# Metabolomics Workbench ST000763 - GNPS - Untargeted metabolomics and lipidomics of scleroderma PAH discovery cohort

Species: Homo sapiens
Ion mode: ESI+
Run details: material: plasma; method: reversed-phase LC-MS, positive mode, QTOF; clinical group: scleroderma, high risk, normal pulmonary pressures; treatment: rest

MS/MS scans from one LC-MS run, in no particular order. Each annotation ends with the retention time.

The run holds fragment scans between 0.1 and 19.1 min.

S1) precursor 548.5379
224.236, 1 | 236.237, 14 C16H30N+ | 252.269, 2 C17H34N+ | 254.251, 2 | 264.269, 29 C18H34N+ | 282.276, 4 | 475.409, 1 | 518.526, 3 | 530.528, 8 C36H68NO+ | 531.440, 1 | 546.796, 1 | 548.539, 100 C36H70NO2+ (precursor)
Which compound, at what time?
Composition C36H70NO2+; not identified further. Likely class: Sphingolipids. Estimated probability 1.00. Eluted at 7.4 min.

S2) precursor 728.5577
294.316, 5 C20H40N+ | 307.299, 6 C21H39O+ | 337.273, 91 C21H37O3+ | 339.289, 26 C21H39O3+ | 390.277, 14 | 392.292, 61 C20H43NO4P+ | 460.282, 9 | 462.297, 2 | 466.328, 2 | 587.538, 43 C39H71O3+ | 710.544, 6 | 728.554, 100 C41H79NO7P+ (precursor)
Which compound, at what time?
Tentative: PE O-36:3 (C41H78NO7P, [M+H]+). Only the total of carbons and double bonds is known. Belongs to ether phosphatidylethanolamine. Eluted at 7.2 min.

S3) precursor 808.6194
184.072, 1 | 322.349, 1 | 335.330, 1 | 361.273, 7 C23H37O3+ | 389.305, 24 C25H41O3+ | 392.291, 5 C20H43NO4P+ | 417.337, 1 | 420.324, 12 C22H47NO4P+ | 484.282, 1 | 494.358, 1 | 512.311, 2 | 611.539, 3 C41H71O3+ | 625.510, 1 | 667.600, 9 C45H79O3+ | 734.537, 1 | 749.508, 1 | 752.557, 20 C43H79NO7P+ | 790.613, 1 | 808.620, 100 C47H87NO7P+ (precursor)
What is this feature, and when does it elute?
C47H87NO7P+; most likely C47H86NO7P as [M+H]+. No structure assigned. Likely class: Glycerophospholipids. Estimated probability 0.99. Eluted at 8.1 min.

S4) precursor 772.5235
184.074, 6 C5H15NO4P+ | 185.079, 1 | 198.088, 1 | 383.258, 1 | 385.273, 22 | 388.260, 10 C20H39NO4P+ | 390.280, 1 | 508.285, 2 C27H43NO6P+ | 623.509, 1 | 631.508, 7 | 754.499, 1 | 758.571, 3 | 770.068, 1 | 772.532, 100 C45H75NO7P+ (precursor)
What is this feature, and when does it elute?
Composition C45H75NO7P+; not identified further. Likely class: Glycerophospholipids. Estimated probability 1.00. Eluted at 6.2 min.

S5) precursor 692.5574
184.073, 25 C5H15NO4P+ | 551.490, 2 | 577.515, 24 | 675.480, 1 | 675.504, 1 | 692.556, 100 C38H79NO7P+ (precursor)
Annotation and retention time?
ether phosphatidylcholine; PC O-30:0; C38H78NO7P; [M+H]+. Sum composition; the individual chains are not resolved. Eluted at 6.3 min.

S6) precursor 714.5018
184.074, 3 | 287.238, 3 | 313.275, 5 C19H37O3+ | 393.239, 3 | 573.487, 100 C37H65O4+ | 599.502, 44 | 697.479, 9 C39H70O8P+ | 714.507, 99 C39H73NO8P+ (precursor)
Annotation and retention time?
[M+H]+ of PE 34:3, C39H72NO8P (rule-based lipid annotation). Eluted at 5.9 min.

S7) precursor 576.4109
88.114, 1 | 89.060, 1 | 102.129, 7 | 133.087, 2 C6H13O3+ | 165.089, 1 | 177.113, 1 C8H17O4+ | 186.158, 2 | 221.141, 1 | 233.191, 2 C16H25O+ | 277.216, 3 C18H29O2+ | 414.277, 1 | 447.261, 3 C22H39O9+ | 516.180, 1 | 559.388, 14 C30H55O9+ | 576.411, 100 C30H58NO9+ (precursor)
Identity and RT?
Composition C30H58NO9+; not identified further. Estimated probability 0.96. Eluted at 16.6 min.

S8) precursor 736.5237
124.999, 4 | 184.073, 100 C5H15NO4P+ | 185.076, 44 | 186.077, 20 | 359.256, 3 | 734.223, 5
Identity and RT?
Level 3: PC O-34:6 | C42H74NO7P | [M+H]+. Eluted at 6.5 min.

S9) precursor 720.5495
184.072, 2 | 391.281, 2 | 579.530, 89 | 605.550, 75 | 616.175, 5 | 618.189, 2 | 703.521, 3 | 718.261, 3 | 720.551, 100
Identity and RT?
C39H79NO8P+; most likely C39H78NO8P as [M+H]+. No structure assigned. Likely class: Glycerophospholipids. Estimated probability 0.99. Eluted at 7.5 min.

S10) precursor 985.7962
59.064, 5 | 88.114, 49 | 89.117, 4 | 900.712, 100 C58H94NO6+ | 903.740, 3 | 925.723, 47 C60H95NO6+• | 927.700, 6 | 927.730, 22 C60H97NO6+•
Which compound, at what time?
Composition C63H105N2O6+; not identified further. Another ion of the same compound would help confirm this. Estimated probability 0.94. Eluted at 10.0 min.

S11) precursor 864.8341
549.471, 2 | 563.532, 12 | 565.554, 61 C37H73O3+ | 577.521, 12 | 579.523, 2 | 579.549, 3 | 591.572, 50 C39H75O3+ | 593.584, 7 | 605.556, 4 | 619.601, 1 | 802.094, 2 | 806.575, 1 | 829.884, 2 | 847.706, 2 | 847.759, 2 | 847.806, 11 | 864.833, 100 C55H110NO5+ (precursor)
Which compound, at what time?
Composition C55H110NO5+; not identified further. Likely class: Glycerolipids. Estimated probability 0.99. Eluted at 11.2 min.

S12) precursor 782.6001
184.074, 3 C5H15NO4P+ | 294.317, 1 | 307.303, 1 | 337.272, 1 | 363.288, 6 C23H39O3+ | 390.077, 1 | 391.321, 22 C25H43O3+ | 392.293, 10 C20H43NO4P+ | 420.324, 3 C22H47NO4P+ | 446.342, 1 C24H49NO4P+ | 448.317, 1 | 514.324, 2 | 641.587, 9 C43H77O3+ | 723.486, 1 | 723.518, 1 | 764.580, 1 | 782.598, 100
Identity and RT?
Formula only (level 4): ion C45H85NO7P+; adduct uncertain. Eluted at 7.9 min.

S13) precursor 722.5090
131.086, 3 C10H11+ | 145.101, 2 C11H13+ | 201.164, 3 C15H21+ | 266.285, 5 C18H36N+ | 267.211, 2 C20H27+ | 279.269, 6 C19H35O+ | 359.258, 100 C23H35O3+ | 361.275, 3 | 364.262, 73 C18H39NO4P+ | 438.298, 4 C21H45NO6P+ | 482.268, 13 | 581.492, 44 | 704.499, 7 C41H71NO6P+ | 722.508, 98 C41H73NO7P+ (precursor)
What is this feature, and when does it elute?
[M+H]+ of C41H72NO7P. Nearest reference: PE O-36:6; the fit is partial. Sum composition; the individual chains are not resolved. Compound class: ether phosphatidylethanolamine. Eluted at 6.2 min.

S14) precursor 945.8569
59.065, 1 | 88.113, 1 C5H14N+ | 369.353, 1 C27H45+ | 575.510, 1 | 576.492, 1 | 578.532, 1 | 579.515, 1 | 602.513, 3 C38H68NO4+ | 603.530, 5 C34H71N2O6+ | 604.530, 7 C38H70NO4+ | 618.552, 2 | 630.555, 1 | 632.559, 1 C40H74NO4+ | 644.565, 1 C41H74NO4+ | 645.574, 4 C41H75NO4+• | 646.585, 13 | 647.565, 1 C41H75O5+ | 648.593, 2 C41H78NO4+ | 648.607, 2 | 671.586, 1 | 671.615, 2 | 672.604, 3 | 872.773, 5 C55H102NO6+ | 910.920, 1 | 928.800, 1 | 928.831, 2 C59H110NO6+ | 928.852, 1 | 945.861, 100 C59H113N2O6+ (precursor)
Which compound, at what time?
Composition C59H113N2O6+; not identified further. Another ion of the same compound would help confirm this. Estimated probability 0.96. Eluted at 10.9 min.

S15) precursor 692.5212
551.503, 64 C35H67O4+ | 577.518, 100 | 675.486, 3 | 692.520, 51 C37H75NO8P+ (precursor)
Which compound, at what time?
Lipid: PE 32:0 (C37H74NO8P, [M+H]+). Sum composition; the individual chains are not resolved. Eluted at 6.6 min.

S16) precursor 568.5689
266.282, 7 | 284.295, 18 C18H38NO+ | 302.304, 3 C18H40NO2+ | 532.542, 3 | 550.552, 82 | 568.565, 100 C36H74NO3+ (precursor)
Annotation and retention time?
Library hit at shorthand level: Cer 36:0;O2 | C36H73NO3 | [M+H]+. Class: ceramide. Eluted at 7.6 min.

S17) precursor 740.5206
203.179, 3 C15H23+ | 239.236, 2 C16H31O+ | 269.226, 2 C20H29+ | 313.273, 19 C19H37O3+ | 330.279, 4 C22H36NO+ | 361.273, 2 C23H37O3+ | 367.284, 2 C22H39O4+ | 599.498, 100 | 740.517, 32 C41H75NO8P+ (precursor)
Annotation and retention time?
C41H74NO8P, [M+H]+: PE 16:0_20:4 or an isomer (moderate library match). Class: phosphatidylethanolamine. Eluted at 6.3 min.

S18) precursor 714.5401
280.298, 1 | 287.237, 1 | 293.284, 1 | 313.273, 2 C19H37O3+ | 325.274, 1 | 337.275, 37 C21H37O3+ | 339.291, 2 C21H39O3+ | 351.290, 1 | 376.265, 2 C26H34NO+ | 378.275, 18 C23H38O4+• | 393.243, 1 | 452.316, 1 | 460.282, 3 C23H43NO6P+ | 551.498, 1 | 573.524, 11 C38H69O3+ | 599.505, 18 C39H67O4+ | 696.537, 2 C40H75NO6P+ | 697.481, 4 | 714.541, 100 C40H77NO7P+ (precursor)
What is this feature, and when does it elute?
Composition C40H77NO7P+; not identified further. Likely class: Glycerophospholipids. Estimated probability 0.99. Eluted at 6.9 min.
